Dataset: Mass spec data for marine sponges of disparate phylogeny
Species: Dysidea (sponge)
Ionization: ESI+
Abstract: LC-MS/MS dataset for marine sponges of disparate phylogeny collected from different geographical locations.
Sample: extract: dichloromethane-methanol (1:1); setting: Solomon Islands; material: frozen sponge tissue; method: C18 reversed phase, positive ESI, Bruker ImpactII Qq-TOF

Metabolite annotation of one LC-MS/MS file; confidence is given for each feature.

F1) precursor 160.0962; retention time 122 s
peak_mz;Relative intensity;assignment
97.9686;51;
114.0910;215;C6H12NO+ (loss of CH2O2)
158.1170;93;
160.0962;999;C7H14NO3+ (precursor)
Likely formula C7H13NO3 ([M+H]+, ion C7H14NO3+).
Candidates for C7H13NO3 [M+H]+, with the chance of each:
- 0.14 Betonicine, C[N+]1(C)CC(O)CC1C(=O)[O-]
- 0.86 none of these

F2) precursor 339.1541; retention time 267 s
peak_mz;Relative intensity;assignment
177.0786;24;
189.1016;14;C11H13N2O+
190.1089;12;
191.0840;11;
191.1172;14;C11H15N2O+
193.0967;45;C10H13N2O2+
203.1173;47;C12H15N2O+
204.1020;15;C12H14NO2+
204.1241;47;
205.1089;58;C12H15NO2+•
205.1316;30;
206.1077;19;
206.1383;10;
208.1208;17;
215.1168;17;C13H15N2O+
217.1328;38;C13H17N2O+
218.1379;10;
219.1119;159;C12H15N2O2+
220.1187;77;
221.1275;133;C12H17N2O2+
222.1304;11;
233.1278;32;C13H17N2O2+
234.1355;298;C13H18N2O2+•
235.1421;153;
236.1494;51;
261.1228;182;C14H17N2O3+ (loss of C2H6O3)
262.1252;26;
263.1379;94;C14H19N2O3+ (loss of C2H4O3)
264.1418;11;
265.1175;12;
279.1331;14;C14H19N2O4+ (loss of C2H4O2)
280.1400;10;
293.1487;302;C15H21N2O4+ (loss of CH2O2)
294.1519;35;
309.1441;21;C15H21N2O5+ (loss of CH2O)
339.1540;999;C16H23N2O6+ (precursor)
Level 4: C16H22N2O6 | [M+H]+.

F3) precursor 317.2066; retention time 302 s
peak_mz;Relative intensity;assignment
85.0289;58;C4H5O2+
98.0967;145;C6H12N+
105.0696;64;C8H9+
130.0654;143;C9H8N+
158.1171;999;C8H16NO2+
159.1192;120;
234.1338;65;C10H20NO5+ (loss of C5H9N)
286.1425;55;
293.1484;167;
317.2062;250;C15H29N2O5+ (precursor)
Likely formula C15H28N2O5 ([M+H]+, ion C15H29N2O5+). Class: Carboxylic acids and derivatives.
